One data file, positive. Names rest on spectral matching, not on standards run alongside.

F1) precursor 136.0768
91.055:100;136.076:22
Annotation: The ion is C8H10NO+. Retention time: 3.6 min.
Peak assignments: 91.055 = C7H7+ loss of CH3NO; 136.076 = C8H10NO+ (precursor)

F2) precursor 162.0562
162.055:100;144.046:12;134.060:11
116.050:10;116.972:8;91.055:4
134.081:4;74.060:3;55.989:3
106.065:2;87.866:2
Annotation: The ion is C9H8NO2+. Retention time: 3.6 min.
Peak assignments: 91.055 = C7H7+ loss of C2HNO2; 106.065 = C7H8N+ loss of C2O2; 116.050 = C8H6N+ loss of CH2O2; 134.060 = C8H8NO+ loss of CO; 144.046 = C9H6NO+ loss of H2O; 162.055 = C9H8NO2+ (precursor)

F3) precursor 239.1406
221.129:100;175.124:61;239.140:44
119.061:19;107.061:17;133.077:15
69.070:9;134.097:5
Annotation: The ion is C12H19N2O3+. Retention time: 3.6 min.
Peak assignments: 69.070 = C5H9+; 107.061 = C6H7N2+; 119.061 = C7H7N2+; 133.077 = C8H9N2+; 134.097 = C9H12N+; 175.124 = C11H15N2+ loss of CH2O2 + H2O; 221.129 = C12H17N2O2+ loss of H2O; 239.140 = C12H19N2O3+ (precursor)

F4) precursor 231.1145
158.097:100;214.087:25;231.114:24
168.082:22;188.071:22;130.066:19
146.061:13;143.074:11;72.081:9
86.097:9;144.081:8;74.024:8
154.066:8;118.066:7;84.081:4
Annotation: C13H14N2O2, seen as [M+H]+. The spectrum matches Tetrahydroharman-3-carboxylic acid, CC1NC(C(=O)O)Cc2c1[nH]c1ccccc21 (MSI level 2). Stereochemistry is not determined. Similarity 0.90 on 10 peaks. Retention time: 3.6 min.
Peak assignments: 118.066 = C8H8N+; 130.066 = C9H8N+ indolylmethyl (quinolinium); 143.074 = C10H9N+•; 144.081 = C10H10N+ loss of C3H5NO2; 146.061 = C9H8NO+ loss of C4H7NO; 154.066 = C11H8N+ loss of C2H7NO2; 158.097 = C11H12N+ loss of C2H3NO2; 168.082 = C12H10N+ loss of CH5NO2; 188.071 = C11H10NO2+ loss of C2H5N; 214.087 = C13H12NO2+ loss of NH3; 231.114 = C13H15N2O2+ (precursor)

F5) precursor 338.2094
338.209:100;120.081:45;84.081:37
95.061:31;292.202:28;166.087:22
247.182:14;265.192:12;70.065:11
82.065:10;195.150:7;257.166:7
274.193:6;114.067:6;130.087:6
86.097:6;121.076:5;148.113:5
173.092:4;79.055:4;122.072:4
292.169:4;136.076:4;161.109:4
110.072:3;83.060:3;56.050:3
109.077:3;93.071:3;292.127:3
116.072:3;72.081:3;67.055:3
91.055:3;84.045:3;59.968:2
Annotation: Best formula C17H27N3O4 as [M+H]+; not identified further. Retention time: 3.6 min.
Peak assignments: 56.050 = C3H6N+; 67.055 = C5H7+; 70.065 = C4H8N+; 72.081 = C4H10N+; 79.055 = C6H7+; 82.065 = C5H8N+; 83.060 = C4H7N2+; 84.045 = C4H6NO+; 84.081 = C5H10N+; 86.097 = C5H12N+; 91.055 = C7H7+; 93.071 = C7H9+; 95.061 = C5H7N2+; 109.077 = C6H9N2+; 110.072 = C5H8N3+; 114.067 = C4H8N3O+; 116.072 = C5H10NO2+; 120.081 = C8H10N+; 121.076 = C7H9N2+; 122.072 = C6H8N3+; 130.087 = C6H12NO2+; 136.076 = C8H10NO+; 148.113 = C10H14N+; 161.109 = C10H13N2+; 166.087 = C9H12NO2+; 173.092 = C7H13N2O3+; 195.150 = C11H19N2O+; 247.182 = C15H23N2O+ loss of C2H5NO3; 257.166 = C16H21N2O+ loss of CH7NO3; 265.192 = C15H25N2O2+ loss of C2H3NO2; 274.193 = C16H24N3O+ loss of CH2O2 + H2O; 292.202 = C16H26N3O2+ loss of CH2O2; 338.209 = C17H28N3O4+ (precursor)

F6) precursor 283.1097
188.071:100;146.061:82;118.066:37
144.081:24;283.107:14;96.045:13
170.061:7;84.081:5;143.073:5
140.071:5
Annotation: The ion is C16H15N2O3+. Retention time: 3.6 min.
Chance of each structure for C16H15N2O3 [M]+: O=C(O)C(Cc1c[nH]c2ccccc12)[n+]1cccc(O)c1 (in silico) 0.23; not listed 0.77
Peak assignments: 96.045 = C5H6NO+; 118.066 = C8H8N+; 140.071 = C7H10NO2+; 144.081 = C10H10N+; 146.061 = C9H8NO+; 170.061 = C11H8NO+; 188.071 = C11H10NO2+ loss of C5H5NO; 283.107 = C16H15N2O3+ (precursor)

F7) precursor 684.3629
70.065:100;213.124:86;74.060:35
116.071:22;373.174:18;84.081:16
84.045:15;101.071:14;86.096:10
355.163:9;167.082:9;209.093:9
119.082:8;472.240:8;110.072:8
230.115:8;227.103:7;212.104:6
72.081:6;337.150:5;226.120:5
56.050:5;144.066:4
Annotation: Likely formula C30H49N7O11 ([M+H]+, ion C30H50N7O11+). Retention time: 3.6 min.
Chance of each structure for C30H49N7O11 [M+H]+: CC(=O)NC(C(=O)NC(C(=O)NC(CCC(N)=O)C(=O)NC(C(=O)N1CCCC1C(=O)N1CCCC1C(=O)O)C(C)C)C(C)O)C(C)O (in silico) 0.20; not listed 0.80
Peak assignments: 56.050 = C3H6N+; 70.065 = C4H8N+; 72.081 = C4H10N+; 74.060 = C3H8NO+; 84.045 = C4H6NO+; 84.081 = C5H10N+; 86.096 = C5H12N+; 101.071 = C4H9N2O+; 110.072 = C5H8N3+; 116.071 = C5H10NO2+; 119.082 = C4H11N2O2+; 144.066 = C6H10NO3+; 167.082 = C8H11N2O2+; 209.093 = C10H13N2O3+; 212.104 = C9H14N3O3+; 213.124 = C10H17N2O3+; 226.120 = C10H16N3O3+; 227.103 = C10H15N2O4+; 230.115 = C9H16N3O4+; 337.150 = C14H25O9+

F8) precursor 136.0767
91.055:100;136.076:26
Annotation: The ion is C8H10NO+. Retention time: 3.6 min.
Peak assignments: 91.055 = C7H7+ loss of CH3NO; 136.076 = C8H10NO+ (precursor)

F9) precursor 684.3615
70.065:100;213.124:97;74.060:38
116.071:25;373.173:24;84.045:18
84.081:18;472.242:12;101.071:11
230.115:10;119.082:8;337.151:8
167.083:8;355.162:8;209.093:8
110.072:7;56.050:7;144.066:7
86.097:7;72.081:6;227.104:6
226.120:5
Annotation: Likely formula C30H49N7O11 ([M+H]+, ion C30H50N7O11+). Retention time: 3.7 min.
Chance of each structure for C30H49N7O11 [M+H]+: CC(=O)NC(C(=O)NC(C(=O)NC(CCC(N)=O)C(=O)NC(C(=O)N1CCCC1C(=O)N1CCCC1C(=O)O)C(C)C)C(C)O)C(C)O (in silico) 0.20; not listed 0.80
Peak assignments: 56.050 = C3H6N+; 70.065 = C4H8N+; 72.081 = C4H10N+; 74.060 = C3H8NO+; 84.045 = C4H6NO+; 84.081 = C5H10N+; 86.097 = C5H12N+; 101.071 = C4H9N2O+; 110.072 = C5H8N3+; 116.071 = C5H10NO2+; 119.082 = C4H11N2O2+; 144.066 = C6H10NO3+; 167.083 = C8H11N2O2+; 209.093 = C10H13N2O3+; 213.124 = C10H17N2O3+; 226.120 = C10H16N3O3+; 227.104 = C10H15N2O4+; 472.242 = C20H34N5O8+

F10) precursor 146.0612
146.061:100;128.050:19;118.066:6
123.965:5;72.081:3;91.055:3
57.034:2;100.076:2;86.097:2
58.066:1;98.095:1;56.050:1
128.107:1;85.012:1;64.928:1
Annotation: The ion is C9H8NO+. Retention time: 3.7 min.
Peak assignments: 57.034 = C3H5O+ loss of C6H3N; 91.055 = C7H7+ loss of C2HNO; 118.066 = C8H8N+ loss of CO; 128.050 = C9H6N+ loss of H2O; 146.061 = C9H8NO+ (precursor)

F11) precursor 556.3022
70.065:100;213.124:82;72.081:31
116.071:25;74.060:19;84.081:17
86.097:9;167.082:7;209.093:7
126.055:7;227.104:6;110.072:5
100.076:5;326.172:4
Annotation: Likely formula C25H41N5O9 ([M+H]+, ion C25H42N5O9+). Retention time: 3.7 min.
Chance of each structure for C25H41N5O9 [M+H]+: CC(=O)NC(C(=O)NC(C(=O)NC(C(=O)N1CCCC1C(=O)N1CCCC1C(=O)O)C(C)C)C(C)O)C(C)O (in silico) 0.20; not listed 0.80
Peak assignments: 70.065 = C4H8N+; 72.081 = C4H10N+; 74.060 = C3H8NO+; 84.081 = C5H10N+; 86.097 = C5H12N+; 100.076 = C5H10NO+; 110.072 = C5H8N3+; 116.071 = C5H10NO2+; 126.055 = C6H8NO2+; 167.082 = C8H11N2O2+; 209.093 = C10H13N2O3+; 213.124 = C10H17N2O3+; 227.104 = C10H15N2O4+; 326.172 = C15H24N3O5+

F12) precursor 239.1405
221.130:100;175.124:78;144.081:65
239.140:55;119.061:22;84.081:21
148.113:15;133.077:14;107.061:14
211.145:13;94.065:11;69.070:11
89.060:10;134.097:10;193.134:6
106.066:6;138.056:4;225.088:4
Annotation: Likely formula C12H18N2O3 ([M+H]+, ion C12H19N2O3+). Class: Carboxylic acids and derivatives. Retention time: 3.7 min.
Peak assignments: 69.070 = C5H9+; 84.081 = C5H10N+; 94.065 = C6H8N+; 106.066 = C7H8N+; 107.061 = C6H7N2+; 119.061 = C7H7N2+; 133.077 = C8H9N2+; 134.097 = C9H12N+; 138.056 = C7H8NO2+; 144.081 = C10H10N+ loss of C2H9NO3; 148.113 = C10H14N+ loss of C2H5NO3; 175.124 = C11H15N2+ loss of CH2O2 + H2O; 193.134 = C11H17N2O+ loss of CH2O2; 211.145 = C11H19N2O2+ loss of CO; 221.130 = C12H17N2O2+ loss of H2O; 239.140 = C12H19N2O3+ (precursor)

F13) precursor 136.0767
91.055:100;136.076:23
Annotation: The ion is C8H10NO+. Class: Benzene and substituted derivatives. Possibly formed in the source. Retention time: 3.7 min.
Peak assignments: 91.055 = C7H7+ loss of CH3NO; 136.076 = C8H10NO+ (precursor)

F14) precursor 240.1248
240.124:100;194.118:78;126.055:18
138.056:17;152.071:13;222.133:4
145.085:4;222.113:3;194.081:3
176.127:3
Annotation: Likely formula C12H17NO4 ([M+H]+, ion C12H18NO4+). Retention time: 3.7 min.
Chance of each structure for C12H17NO4 [M+H]+: Cc1c(O)c(=O)ccn1C(CC(C)C)C(=O)O 0.14; Cc1cc(O)cc(=O)n1C(CC(C)C)C(=O)O 0.10; CCC(C)C(C(=O)O)n1ccc(=O)c(O)c1C 0.04; not listed 0.72
Peak assignments: 126.055 = C6H8NO2+; 138.056 = C7H8NO2+; 152.071 = C8H10NO2+ loss of C4H8O2; 194.118 = C11H16NO2+ loss of CH2O2; 222.113 = C12H16NO3+ loss of H2O; 240.124 = C12H18NO4+ (precursor)

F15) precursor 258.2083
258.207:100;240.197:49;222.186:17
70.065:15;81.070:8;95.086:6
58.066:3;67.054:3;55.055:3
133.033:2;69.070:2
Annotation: Likely formula C14H27NO3 ([M+H]+, ion C14H28NO3+). Retention time: 3.8 min.
Chance of each structure for C14H27NO3 [M+H]+: CC1NC(CCCCCCCC(=O)O)CCC1O 0.46; not listed 0.54
Peak assignments: 55.055 = C4H7+; 58.066 = C3H8N+; 67.054 = C5H7+; 69.070 = C5H9+; 70.065 = C4H8N+; 81.070 = C6H9+; 95.086 = C7H11+; 222.186 = C14H24NO+ loss of 2 H2O; 240.197 = C14H26NO2+ loss of H2O; 258.207 = C14H28NO3+ (precursor)

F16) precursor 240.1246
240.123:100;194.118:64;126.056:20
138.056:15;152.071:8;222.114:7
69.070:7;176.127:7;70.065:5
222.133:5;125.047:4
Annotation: Likely formula C12H17NO4 ([M+H]+, ion C12H18NO4+). Retention time: 3.8 min.
Chance of each structure for C12H17NO4 [M+H]+: Cc1c(O)c(=O)ccn1C(CC(C)C)C(=O)O 0.14; Cc1cc(O)cc(=O)n1C(CC(C)C)C(=O)O 0.10; CCC(C)C(C(=O)O)n1ccc(=O)c(O)c1C 0.04; not listed 0.72
Peak assignments: 69.070 = C5H9+; 70.065 = C4H8N+; 126.056 = C6H8NO2+; 138.056 = C7H8NO2+; 152.071 = C8H10NO2+ loss of C4H8O2; 194.118 = C11H16NO2+ loss of CH2O2; 222.114 = C12H16NO3+ loss of H2O; 240.123 = C12H18NO4+ (precursor)

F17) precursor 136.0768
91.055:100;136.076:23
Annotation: The ion is C8H10NO+. Retention time: 3.8 min.
Peak assignments: 91.055 = C7H7+ loss of CH3NO; 136.076 = C8H10NO+ (precursor)

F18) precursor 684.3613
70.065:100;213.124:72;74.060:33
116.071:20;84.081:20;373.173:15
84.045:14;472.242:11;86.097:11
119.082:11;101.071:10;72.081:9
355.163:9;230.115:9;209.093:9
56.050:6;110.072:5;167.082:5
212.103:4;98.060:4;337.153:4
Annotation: Likely formula C30H49N7O11 ([M+H]+, ion C30H50N7O11+). Retention time: 3.8 min.
Chance of each structure for C30H49N7O11 [M+H]+: CC(=O)NC(C(=O)NC(C(=O)NC(CCC(N)=O)C(=O)NC(C(=O)N1CCCC1C(=O)N1CCCC1C(=O)O)C(C)C)C(C)O)C(C)O (in silico) 0.20; not listed 0.80
Peak assignments: 56.050 = C3H6N+; 70.065 = C4H8N+; 72.081 = C4H10N+; 74.060 = C3H8NO+; 84.045 = C4H6NO+; 84.081 = C5H10N+; 86.097 = C5H12N+; 98.060 = C5H8NO+; 101.071 = C4H9N2O+; 110.072 = C5H8N3+; 116.071 = C5H10NO2+; 119.082 = C4H11N2O2+; 167.082 = C8H11N2O2+; 209.093 = C10H13N2O3+; 212.103 = C9H14N3O3+; 213.124 = C10H17N2O3+; 337.153 = C15H21N4O5+; 472.242 = C20H34N5O8+

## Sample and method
Organism or sample type: Mus musculus
Acquired on: Q Exactive
Material: feces
Method: Q Exactive
Strain: C57BL/6J
Project: Hyperglycemic Gut Antibiotic Resilience
Repository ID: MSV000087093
